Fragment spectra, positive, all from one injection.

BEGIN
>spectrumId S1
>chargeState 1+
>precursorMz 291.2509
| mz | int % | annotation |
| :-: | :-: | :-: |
| 57.0679 | 22 |  |
| 60.0499 | 11 |  |
| 71.0838 | 29 | C5H11+ |
| 85.0981 | 24 |  |
| 89.0595 | 100 |  |
| 135.0823 | 14 |  |
| 151.0968 | 72 | C6H15O4+ (loss of C10H20) |
| 152.0976 | 14 |  |
| 183.0527 | 14 |  |
| 247.1986 | 19 |  |
END
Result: C16H35O4+; most likely C16H34O4 as [M+H]+. No structure assigned. Estimated probability 0.92. Eluted at 2.4 min.
Structure candidates for C16H34O4 [M+H]+, most likely first: 44% 2-[2-(2-decoxyethoxy)ethoxy]ethanol, CCCCCCCCCCOCCOCCOCCO; 5% 2-[2-[2-(7-methylnonoxy)ethoxy]ethoxy]ethanol, CCC(C)CCCCCCOCCOCCOCCO; 4% 2-[2-[2-(3-methylnonoxy)ethoxy]ethoxy]ethanol, CCCCCCC(C)CCOCCOCCOCCO; 3% 2-[2-[2-(4-methylnonoxy)ethoxy]ethoxy]ethanol, CCCCCC(C)CCCOCCOCCOCCO; 3% 2-[2-[2-(2-methylnonoxy)ethoxy]ethoxy]ethanol, CCCCCCCC(C)COCCOCCOCCO; 41% none of these

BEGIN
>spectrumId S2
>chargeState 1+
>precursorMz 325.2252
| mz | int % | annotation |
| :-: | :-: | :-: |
| 84.0813 | 3 | C5H10N+ |
| 86.0958 | 100 | C5H12N+ |
| 87.0990 | 3 |  |
| 91.0552 | 44 | C7H7+ benzyl/tropylium |
| 92.0573 | 6 |  |
| 112.0724 | 2 |  |
| 122.0949 | 2 |  |
| 233.1654 | 15 | C14H21N2O+ (loss of C7H8) |
| 234.1715 | 5 |  |
| 325.2277 | 10 | precursor |
END
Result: [M]+ of Denatonium (C21H29N2O); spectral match. CC[N+](CC)(CC(=O)Nc1c(C)cccc1C)Cc1ccccc1. Class: Organic acids and derivatives > Carboxylic acids and derivatives. Eluted at 1.7 min.

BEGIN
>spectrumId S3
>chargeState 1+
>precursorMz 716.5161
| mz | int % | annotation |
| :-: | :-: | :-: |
| 59.0488 | 4 | C3H7O+ |
| 95.0833 | 4 |  |
| 108.0828 | 4 |  |
| 133.0885 | 6 |  |
| 469.3191 | 4 |  |
| 575.5023 | 100 | C37H67O4+ (loss of C2H8NO4P) |
| 576.5068 | 53 | C33H71NO4P+ (loss of C6H4O4) |
| 577.5148 | 53 |  |
| 578.5187 | 21 |  |
| 716.5132 | 7 | precursor |
END
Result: Fragments are those of a phosphatidylethanolamine. Mass fits PE 34:2, C39H74NO8P, as [M+H]+. Eluted at 2.8 min.

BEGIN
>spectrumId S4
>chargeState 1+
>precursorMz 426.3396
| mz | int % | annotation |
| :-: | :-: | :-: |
| 57.0707 | 11 | C4H9+ |
| 71.0846 | 22 | C5H11+ |
| 85.1009 | 15 | C6H13+ |
| 89.0593 | 100 | C4H9O2+ |
| 90.0616 | 14 |  |
| 119.0867 | 14 | C9H11+ |
| 133.0879 | 51 |  |
| 177.1127 | 21 | C8H17O4+ |
| 195.1176 | 10 |  |
| 283.1757 | 11 | C12H27O7+ (loss of C9H21N) |
END
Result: Ion formula C21H48NO7+; adduct and structure open. Class: Organooxygen compounds. Estimated probability 0.98. Eluted at 2.3 min.

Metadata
Sample origin: Antarctic bacteria
Mass spectrometer: Agilent QTOF
Preparation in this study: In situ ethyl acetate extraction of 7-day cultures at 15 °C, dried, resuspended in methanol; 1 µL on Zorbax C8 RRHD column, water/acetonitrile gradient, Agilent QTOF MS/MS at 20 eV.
Treatment: sodium nitroprusside (SNP)
Data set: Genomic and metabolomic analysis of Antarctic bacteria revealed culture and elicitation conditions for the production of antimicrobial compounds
